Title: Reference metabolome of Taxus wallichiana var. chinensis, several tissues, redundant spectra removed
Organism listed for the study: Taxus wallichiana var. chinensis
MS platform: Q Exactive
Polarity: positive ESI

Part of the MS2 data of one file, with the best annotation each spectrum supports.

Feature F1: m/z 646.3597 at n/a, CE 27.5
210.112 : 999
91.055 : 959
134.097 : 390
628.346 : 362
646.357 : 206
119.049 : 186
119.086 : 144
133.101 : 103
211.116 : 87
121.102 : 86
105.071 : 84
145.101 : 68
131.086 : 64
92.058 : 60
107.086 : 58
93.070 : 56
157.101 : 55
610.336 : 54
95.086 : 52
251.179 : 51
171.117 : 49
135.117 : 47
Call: Likely formula C35H51NO10 ([M+H]+, ion C35H52NO10+).
Assigned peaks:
- 646.357 = precursor
- 610.336 = C35H48NO8+ loss of 2 H2O
- 251.179 = C19H23+
- 210.112 = C11H16NO3+
- 171.117 = C13H15+
- 157.101 = C12H13+
- 145.101 = C11H13+
- 135.117 = C10H15+
- 134.097 = C9H12N+
- 133.101 = C10H13+
- 131.086 = C10H11+
- 121.102 = C9H13+
- 119.086 = C9H11+
- 119.049 = C8H7O+
- 107.086 = C8H11+
- 105.071 = C8H9+
- 95.086 = C7H11+
- 93.070 = C7H9+
- 91.055 = C7H7+

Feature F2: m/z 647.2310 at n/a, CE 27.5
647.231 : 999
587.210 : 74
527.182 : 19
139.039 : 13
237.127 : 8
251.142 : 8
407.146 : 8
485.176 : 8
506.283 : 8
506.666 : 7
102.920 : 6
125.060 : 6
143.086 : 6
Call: The ion is C30H40NaO14+.
Possible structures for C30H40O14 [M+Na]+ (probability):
- C=C1C(O)CC(OC(C)=O)C2(COC(C)=O)C(O)C(OC(C)=O)C3(OC(C)=O)C4(C)OCC3(C)C(CC4=O)C(OC(C)=O)C12, p=14%
- C=C1C(O)CC(OC(C)=O)C2(CO)C(OC(C)=O)C(OC(C)=O)C3(OC(C)=O)C4(C)OCC3(C)C(CC4=O)C(OC(C)=O)C12, p=12%
- C=C1C(OC(C)=O)CC(OC(C)=O)C2(CO)C(OC(C)=O)C(OC(C)=O)C3(O)C4(C)OCC3(C)C(CC4=O)C(OC(C)=O)C12, p=5%
- other, p=69%
Assigned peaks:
- 647.231 = precursor
- 587.210 = C28H36NaO12+ loss of C2H4O2
- 407.146 = C22H24NaO6+
- 251.142 = C18H19O+
- 237.127 = C17H17O+
- 143.086 = C11H11+
- 139.039 = C7H7O3+
- 125.060 = C7H9O2+

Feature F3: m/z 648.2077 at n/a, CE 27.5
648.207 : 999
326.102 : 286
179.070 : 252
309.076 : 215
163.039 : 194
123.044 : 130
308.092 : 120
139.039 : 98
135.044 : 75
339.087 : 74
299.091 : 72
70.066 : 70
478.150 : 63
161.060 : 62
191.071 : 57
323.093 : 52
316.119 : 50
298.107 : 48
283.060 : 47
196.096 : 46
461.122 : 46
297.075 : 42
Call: Likely formula C34H33NO12 ([M+H]+, ion C34H34NO12+).
Assigned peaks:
- 648.207 = precursor
- 478.150 = C26H24NO8+
- 339.087 = C19H15O6+
- 326.102 = C18H16NO5+
- 323.093 = C19H15O5+
- 316.119 = C17H18NO5+
- 309.076 = C18H13O5+
- 308.092 = C18H14NO4+
- 298.107 = C17H16NO4+
- 283.060 = C16H11O5+
- 196.096 = C10H14NO3+
- 191.071 = C11H11O3+
- 179.070 = C10H11O3+
- 163.039 = C9H7O3+
- 161.060 = C10H9O2+
- 139.039 = C7H7O3+
- 135.044 = C8H7O2+
- 123.044 = C7H7O2+
- 70.066 = C4H8N+

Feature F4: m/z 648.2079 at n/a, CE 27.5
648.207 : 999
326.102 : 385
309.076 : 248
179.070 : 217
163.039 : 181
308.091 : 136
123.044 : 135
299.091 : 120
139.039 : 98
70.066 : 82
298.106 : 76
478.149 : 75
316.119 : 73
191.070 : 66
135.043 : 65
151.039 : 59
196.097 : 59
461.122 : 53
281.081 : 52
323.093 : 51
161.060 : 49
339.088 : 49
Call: Likely formula C34H33NO12 ([M+H]+, ion C34H34NO12+).
Assigned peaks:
- 648.207 = precursor
- 478.149 = C26H24NO8+
- 461.122 = C26H21O8+
- 326.102 = C18H16NO5+
- 323.093 = C19H15O5+
- 309.076 = C18H13O5+
- 308.091 = C18H14NO4+
- 299.091 = C17H15O5+
- 281.081 = C17H13O4+
- 196.097 = C10H14NO3+
- 191.070 = C11H11O3+
- 179.070 = C10H11O3+
- 163.039 = C9H7O3+
- 161.060 = C10H9O2+
- 151.039 = C8H7O3+
- 139.039 = C7H7O3+
- 135.043 = C8H7O2+
- 123.044 = C7H7O2+
- 70.066 = C4H8N+

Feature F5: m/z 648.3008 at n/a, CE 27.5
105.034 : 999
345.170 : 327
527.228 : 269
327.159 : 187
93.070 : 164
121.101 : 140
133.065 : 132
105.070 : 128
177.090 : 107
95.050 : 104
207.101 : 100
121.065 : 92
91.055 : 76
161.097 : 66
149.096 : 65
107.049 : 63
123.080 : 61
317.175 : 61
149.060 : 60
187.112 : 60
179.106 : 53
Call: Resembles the [M+NH4]+ spectrum of Baccatin III (CC(=O)OC1=C2C(C)C(O)CC(O)(C(OC(=O)c3ccccc3)C3C4(OC(C)=O)COC4CC(O)C3(C)C1=O)C2(C)C, m/z 604.2752); the precursor differs by +C2H4O. That gives C33H42O12 ([M+NH4]+). The link is tentative.
Assigned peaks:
- 345.170 = C20H25O5+
- 327.159 = C20H23O4+
- 317.175 = C19H25O4+
- 207.101 = C12H15O3+
- 187.112 = C13H15O+
- 179.106 = C11H15O2+
- 177.090 = C11H13O2+
- 161.097 = C11H13O+
- 149.096 = C10H13O+
- 149.060 = C9H9O2+
- 133.065 = C9H9O+
- 123.080 = C8H11O+
- 121.101 = C9H13+
- 121.065 = C8H9O+
- 105.070 = C8H9+
- 105.034 = C7H5O+
- 93.070 = C7H9+
- 91.055 = C7H7+

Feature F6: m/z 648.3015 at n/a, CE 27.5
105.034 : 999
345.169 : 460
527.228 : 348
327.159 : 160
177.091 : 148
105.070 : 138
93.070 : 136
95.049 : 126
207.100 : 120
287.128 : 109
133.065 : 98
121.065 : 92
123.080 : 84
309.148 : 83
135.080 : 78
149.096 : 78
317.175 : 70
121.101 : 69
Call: Likely formula C33H42O12 ([M+NH4]+, ion C33H46NO12+). Class: Prenol lipids.
Assigned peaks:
- 527.228 = C29H35O9+
- 327.159 = C20H23O4+
- 317.175 = C19H25O4+
- 309.148 = C20H21O3+
- 287.128 = C17H19O4+
- 177.091 = C11H13O2+
- 149.096 = C10H13O+
- 135.080 = C9H11O+
- 133.065 = C9H9O+
- 123.080 = C8H11O+
- 121.101 = C9H13+
- 121.065 = C8H9O+
- 105.070 = C8H9+
- 105.034 = C7H5O+
- 95.049 = C6H7O+
- 93.070 = C7H9+

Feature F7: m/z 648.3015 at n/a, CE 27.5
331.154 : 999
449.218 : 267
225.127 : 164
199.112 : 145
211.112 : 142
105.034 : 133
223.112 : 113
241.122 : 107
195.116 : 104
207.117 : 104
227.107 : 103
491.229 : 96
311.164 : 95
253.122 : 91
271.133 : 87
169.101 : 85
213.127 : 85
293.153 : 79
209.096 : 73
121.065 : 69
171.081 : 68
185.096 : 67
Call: Likely formula C33H42O12 ([M+NH4]+, ion C33H46NO12+).
Assigned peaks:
- 491.229 = C26H35O9+
- 449.218 = C24H33O8+
- 331.154 = C19H23O5+
- 311.164 = C20H23O3+
- 293.153 = C20H21O2+
- 271.133 = C17H19O3+
- 253.122 = C17H17O2+
- 241.122 = C16H17O2+
- 227.107 = C15H15O2+
- 225.127 = C16H17O+
- 223.112 = C16H15O+
- 213.127 = C15H17O+
- 211.112 = C15H15O+
- 209.096 = C15H13O+
- 207.117 = C16H15+
- 199.112 = C14H15O+
- 185.096 = C13H13O+
- 171.081 = C12H11O+
- 169.101 = C13H13+
- 121.065 = C8H9O+
- 105.034 = C7H5O+

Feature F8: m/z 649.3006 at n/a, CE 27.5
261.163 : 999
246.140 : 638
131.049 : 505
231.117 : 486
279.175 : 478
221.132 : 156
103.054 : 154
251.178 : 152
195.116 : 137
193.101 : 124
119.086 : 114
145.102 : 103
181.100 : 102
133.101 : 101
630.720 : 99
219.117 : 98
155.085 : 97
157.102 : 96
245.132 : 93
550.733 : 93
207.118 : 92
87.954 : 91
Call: Likely formula C37H44O10 ([M+H]+, ion C37H45O10+).
Assigned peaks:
- 279.175 = C20H23O+
- 261.163 = C20H21+
- 246.140 = C19H18+•
- 245.132 = C19H17+
- 231.117 = C18H15+
- 221.132 = C17H17+
- 219.117 = C17H15+
- 195.116 = C15H15+
- 193.101 = C15H13+
- 157.102 = C12H13+
- 155.085 = C12H11+
- 145.102 = C11H13+
- 133.101 = C10H13+
- 131.049 = C9H7O+
- 119.086 = C9H11+
- 103.054 = C8H7+

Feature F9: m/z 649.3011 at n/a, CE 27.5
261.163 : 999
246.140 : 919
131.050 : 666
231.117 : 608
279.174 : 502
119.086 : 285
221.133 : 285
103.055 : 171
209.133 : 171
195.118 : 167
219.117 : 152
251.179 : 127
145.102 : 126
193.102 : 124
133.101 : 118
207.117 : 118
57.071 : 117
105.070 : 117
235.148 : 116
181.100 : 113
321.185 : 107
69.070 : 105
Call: Likely formula C37H44O10 ([M+H]+, ion C37H45O10+).
Assigned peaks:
- 321.185 = C22H25O2+
- 279.174 = C20H23O+
- 261.163 = C20H21+
- 251.179 = C19H23+
- 246.140 = C19H18+•
- 235.148 = C18H19+
- 231.117 = C18H15+
- 221.133 = C17H17+
- 219.117 = C17H15+
- 209.133 = C16H17+
- 207.117 = C16H15+
- 195.118 = C15H15+
- 193.102 = C15H13+
- 145.102 = C11H13+
- 133.101 = C10H13+
- 131.050 = C9H7O+
- 119.086 = C9H11+
- 105.070 = C8H9+
- 103.055 = C8H7+
- 69.070 = C5H9+
- 57.071 = C4H9+

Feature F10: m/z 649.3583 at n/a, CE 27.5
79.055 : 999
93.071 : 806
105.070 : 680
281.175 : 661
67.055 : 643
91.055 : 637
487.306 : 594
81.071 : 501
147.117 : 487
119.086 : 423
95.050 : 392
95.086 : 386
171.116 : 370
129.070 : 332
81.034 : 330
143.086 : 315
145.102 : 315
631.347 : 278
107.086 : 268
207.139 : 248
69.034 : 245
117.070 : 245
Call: The ion is C35H53O11+.
Assigned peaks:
- 631.347 = C35H51O10+ loss of H2O
- 487.306 = C29H43O6+
- 281.175 = C16H25O4+
- 207.139 = C13H19O2+
- 171.116 = C13H15+
- 147.117 = C11H15+
- 145.102 = C11H13+
- 143.086 = C11H11+
- 129.070 = C10H9+
- 119.086 = C9H11+
- 117.070 = C9H9+
- 107.086 = C8H11+
- 105.070 = C8H9+
- 95.086 = C7H11+
- 95.050 = C6H7O+
- 93.071 = C7H9+
- 91.055 = C7H7+
- 81.071 = C6H9+
- 81.034 = C5H5O+
- 79.055 = C6H7+
- 69.034 = C4H5O+
- 67.055 = C5H7+

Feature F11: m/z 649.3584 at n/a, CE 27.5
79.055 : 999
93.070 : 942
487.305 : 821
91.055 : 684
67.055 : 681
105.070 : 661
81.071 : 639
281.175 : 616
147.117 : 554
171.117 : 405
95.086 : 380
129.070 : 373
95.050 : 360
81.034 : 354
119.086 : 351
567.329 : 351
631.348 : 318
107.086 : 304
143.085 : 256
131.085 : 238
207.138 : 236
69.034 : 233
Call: The ion is C35H53O11+.
Assigned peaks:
- 631.348 = C35H51O10+ loss of H2O
- 487.305 = C29H43O6+
- 281.175 = C16H25O4+
- 207.138 = C13H19O2+
- 171.117 = C13H15+
- 147.117 = C11H15+
- 143.085 = C11H11+
- 131.085 = C10H11+
- 129.070 = C10H9+
- 119.086 = C9H11+
- 107.086 = C8H11+
- 105.070 = C8H9+
- 95.086 = C7H11+
- 95.050 = C6H7O+
- 93.070 = C7H9+
- 91.055 = C7H7+
- 81.071 = C6H9+
- 81.034 = C5H5O+
- 79.055 = C6H7+
- 69.034 = C4H5O+
- 67.055 = C5H7+

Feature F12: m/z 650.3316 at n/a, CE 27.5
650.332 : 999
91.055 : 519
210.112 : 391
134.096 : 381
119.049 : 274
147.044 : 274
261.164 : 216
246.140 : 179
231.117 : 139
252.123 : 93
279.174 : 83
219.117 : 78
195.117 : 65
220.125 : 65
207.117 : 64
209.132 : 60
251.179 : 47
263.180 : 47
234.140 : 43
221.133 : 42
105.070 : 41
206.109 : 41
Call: Likely formula C37H47NO9 ([M+H]+, ion C37H48NO9+).
Assigned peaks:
- 650.332 = precursor
- 279.174 = C20H23O+
- 263.180 = C20H23+
- 261.164 = C20H21+
- 252.123 = C13H18NO4+
- 251.179 = C19H23+
- 246.140 = C19H18+•
- 231.117 = C18H15+
- 221.133 = C17H17+
- 220.125 = C17H16+•
- 219.117 = C17H15+
- 210.112 = C11H16NO3+
- 209.132 = C16H17+
- 207.117 = C16H15+
- 195.117 = C15H15+
- 147.044 = C9H7O2+
- 134.096 = C9H12N+
- 119.049 = C8H7O+
- 105.070 = C8H9+
- 91.055 = C7H7+

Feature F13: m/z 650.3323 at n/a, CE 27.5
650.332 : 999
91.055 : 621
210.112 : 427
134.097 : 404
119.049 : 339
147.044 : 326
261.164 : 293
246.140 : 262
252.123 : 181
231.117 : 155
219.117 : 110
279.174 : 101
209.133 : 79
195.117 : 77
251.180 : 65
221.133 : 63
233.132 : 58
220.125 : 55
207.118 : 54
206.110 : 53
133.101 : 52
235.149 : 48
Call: Likely formula C37H47NO9 ([M+H]+, ion C37H48NO9+).
Assigned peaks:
- 650.332 = precursor
- 279.174 = C20H23O+
- 261.164 = C20H21+
- 252.123 = C13H18NO4+
- 251.180 = C19H23+
- 246.140 = C19H18+•
- 235.149 = C18H19+
- 233.132 = C18H17+
- 231.117 = C18H15+
- 221.133 = C17H17+
- 219.117 = C17H15+
- 210.112 = C11H16NO3+
- 209.133 = C16H17+
- 207.118 = C16H15+
- 195.117 = C15H15+
- 147.044 = C9H7O2+
- 134.097 = C9H12N+
- 133.101 = C10H13+
- 119.049 = C8H7O+
- 91.055 = C7H7+

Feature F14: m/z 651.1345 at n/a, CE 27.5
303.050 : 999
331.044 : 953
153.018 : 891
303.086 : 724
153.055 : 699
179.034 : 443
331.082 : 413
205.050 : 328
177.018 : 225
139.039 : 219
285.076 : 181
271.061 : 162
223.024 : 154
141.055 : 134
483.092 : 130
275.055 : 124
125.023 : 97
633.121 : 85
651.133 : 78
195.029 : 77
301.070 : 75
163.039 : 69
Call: The ion is C32H27O15+.
Assigned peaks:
- 651.133 = precursor
- 483.092 = C24H19O11+
- 331.082 = C17H15O7+
- 331.044 = C16H11O8+
- 303.086 = C16H15O6+
- 303.050 = C15H11O7+
- 301.070 = C16H13O6+
- 285.076 = C16H13O5+
- 275.055 = C14H11O6+
- 223.024 = C10H7O6+
- 205.050 = C11H9O4+
- 195.029 = C9H7O5+
- 179.034 = C9H7O4+
- 177.018 = C9H5O4+
- 163.039 = C9H7O3+
- 153.055 = C8H9O3+
- 153.018 = C7H5O4+
- 141.055 = C7H9O3+
- 139.039 = C7H7O3+
- 125.023 = C6H5O3+

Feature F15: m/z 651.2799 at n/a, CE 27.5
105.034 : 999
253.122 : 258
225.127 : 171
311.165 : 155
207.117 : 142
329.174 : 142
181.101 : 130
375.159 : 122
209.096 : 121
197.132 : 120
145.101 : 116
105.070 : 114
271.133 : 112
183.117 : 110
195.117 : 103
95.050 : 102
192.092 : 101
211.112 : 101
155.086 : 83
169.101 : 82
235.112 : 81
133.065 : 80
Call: Likely formula C36H42O11 ([M+H]+, ion C36H43O11+).
Possible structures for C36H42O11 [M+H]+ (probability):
- CC(=O)OC12COC1CC(OC(=O)c1ccccc1)C1(C)C(O)C(O)C3=C(C)C(O)CC3(C(C)(C)O)C(OC(=O)c3ccccc3)C21, p=7%
- CC(=O)OC12COC1CC(O)C1(C)C(OC(=O)c3ccccc3)C(O)C3=C(C)C(O)CC3(C(C)(C)O)C(OC(=O)c3ccccc3)C21 (in silico), p=5%
- other, p=88%
Assigned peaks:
- 375.159 = C24H23O4+
- 311.165 = C20H23O3+
- 271.133 = C17H19O3+
- 253.122 = C17H17O2+
- 235.112 = C17H15O+
- 225.127 = C16H17O+
- 211.112 = C15H15O+
- 209.096 = C15H13O+
- 207.117 = C16H15+
- 197.132 = C15H17+
- 195.117 = C15H15+
- 183.117 = C14H15+
- 181.101 = C14H13+
- 169.101 = C13H13+
- 155.086 = C12H11+
- 145.101 = C11H13+
- 133.065 = C9H9O+
- 105.070 = C8H9+
- 105.034 = C7H5O+
- 95.050 = C6H7O+

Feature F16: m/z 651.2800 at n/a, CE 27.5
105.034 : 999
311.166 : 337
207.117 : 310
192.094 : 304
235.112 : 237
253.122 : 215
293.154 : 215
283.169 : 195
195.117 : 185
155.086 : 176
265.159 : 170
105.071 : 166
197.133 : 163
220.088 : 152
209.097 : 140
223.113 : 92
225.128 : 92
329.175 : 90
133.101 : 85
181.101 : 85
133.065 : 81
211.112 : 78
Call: Likely formula C36H42O11 ([M+H]+, ion C36H43O11+).
Possible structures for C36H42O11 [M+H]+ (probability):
- CC(=O)OC12COC1CC(OC(=O)c1ccccc1)C1(C)C(O)C(O)C3=C(C)C(O)CC3(C(C)(C)O)C(OC(=O)c3ccccc3)C21, p=7%
- CC(=O)OC12COC1CC(O)C1(C)C(OC(=O)c3ccccc3)C(O)C3=C(C)C(O)CC3(C(C)(C)O)C(OC(=O)c3ccccc3)C21 (in silico), p=5%
- other, p=88%
Assigned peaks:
- 329.175 = C20H25O4+
- 293.154 = C20H21O2+
- 283.169 = C19H23O2+
- 265.159 = C19H21O+
- 253.122 = C17H17O2+
- 235.112 = C17H15O+
- 225.128 = C16H17O+
- 223.113 = C16H15O+
- 220.088 = C16H12O+•
- 211.112 = C15H15O+
- 209.097 = C15H13O+
- 207.117 = C16H15+
- 197.133 = C15H17+
- 195.117 = C15H15+
- 192.094 = C15H12+•
- 181.101 = C14H13+
- 155.086 = C12H11+
- 133.101 = C10H13+
- 133.065 = C9H9O+
- 105.071 = C8H9+
- 105.034 = C7H5O+

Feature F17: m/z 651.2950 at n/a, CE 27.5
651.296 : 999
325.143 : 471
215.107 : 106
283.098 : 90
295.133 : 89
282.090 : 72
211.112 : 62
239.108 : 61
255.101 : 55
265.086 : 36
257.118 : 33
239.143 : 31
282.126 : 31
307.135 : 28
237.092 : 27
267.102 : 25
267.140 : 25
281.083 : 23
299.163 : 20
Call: No confident match or formula.

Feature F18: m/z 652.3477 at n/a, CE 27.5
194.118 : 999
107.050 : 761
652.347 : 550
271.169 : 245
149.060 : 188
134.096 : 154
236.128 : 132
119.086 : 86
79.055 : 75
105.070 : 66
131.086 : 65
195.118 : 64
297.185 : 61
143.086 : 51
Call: The ion is C37H50NO9+. Class: Prenol lipids.
Assigned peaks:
- 652.347 = precursor
- 297.185 = C20H25O2+
- 271.169 = C18H23O2+
- 236.128 = C13H18NO3+
- 195.118 = C15H15+
- 194.118 = C11H16NO2+
- 149.060 = C9H9O2+
- 143.086 = C11H11+
- 134.096 = C9H12N+
- 131.086 = C10H11+
- 119.086 = C9H11+
- 107.050 = C7H7O+
- 105.070 = C8H9+
- 79.055 = C6H7+

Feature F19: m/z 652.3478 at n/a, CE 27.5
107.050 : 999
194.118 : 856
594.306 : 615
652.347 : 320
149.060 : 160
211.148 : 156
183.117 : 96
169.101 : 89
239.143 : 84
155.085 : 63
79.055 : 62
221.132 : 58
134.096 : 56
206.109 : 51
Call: Likely formula C37H49NO9 ([M+H]+, ion C37H50NO9+).
Possible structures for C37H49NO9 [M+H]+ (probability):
- taxine II, C=C1C(OC(=O)CC(c2ccccc2)N(C)C)CCC2(C)C(OC(C)=O)C(OC(C)=O)C3=C(C)C(=O)CC(C(OC(C)=O)C12)C3(C)C, p=27%
- C=C1C(OC(=O)CC(c2ccccc2)N(C)C)CCC2(C)C(OC(C)=O)C(OC(C)=O)C34C(C)C(=O)CC(C(OC(C)=O)C123)C4(C)C, p=13%
- other, p=60%
Assigned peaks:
- 652.347 = precursor
- 594.306 = C34H44NO8+ loss of C3H6O
- 239.143 = C17H19O+
- 221.132 = C17H17+
- 211.148 = C16H19+
- 194.118 = C11H16NO2+
- 183.117 = C14H15+
- 169.101 = C13H13+
- 155.085 = C12H11+
- 149.060 = C9H9O2+
- 134.096 = C9H12N+
- 107.050 = C7H7O+
- 79.055 = C6H7+

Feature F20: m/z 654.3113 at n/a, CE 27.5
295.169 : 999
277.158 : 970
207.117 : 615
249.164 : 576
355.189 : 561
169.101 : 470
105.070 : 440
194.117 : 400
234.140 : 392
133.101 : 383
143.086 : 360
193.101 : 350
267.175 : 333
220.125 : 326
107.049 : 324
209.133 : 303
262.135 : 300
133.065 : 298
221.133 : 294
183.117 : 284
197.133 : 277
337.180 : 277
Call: The ion is C32H48NO13+.
Assigned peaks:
- 337.180 = C22H25O3+
- 295.169 = C20H23O2+
- 277.158 = C20H21O+
- 267.175 = C19H23O+
- 262.135 = C19H18O+•
- 249.164 = C19H21+
- 234.140 = C18H18+•
- 221.133 = C17H17+
- 220.125 = C17H16+•
- 209.133 = C16H17+
- 207.117 = C16H15+
- 197.133 = C15H17+
- 194.117 = C11H16NO2+
- 193.101 = C15H13+
- 183.117 = C14H15+
- 169.101 = C13H13+
- 143.086 = C11H11+
- 133.101 = C10H13+
- 133.065 = C9H9O+
- 107.049 = C7H7O+
- 105.070 = C8H9+
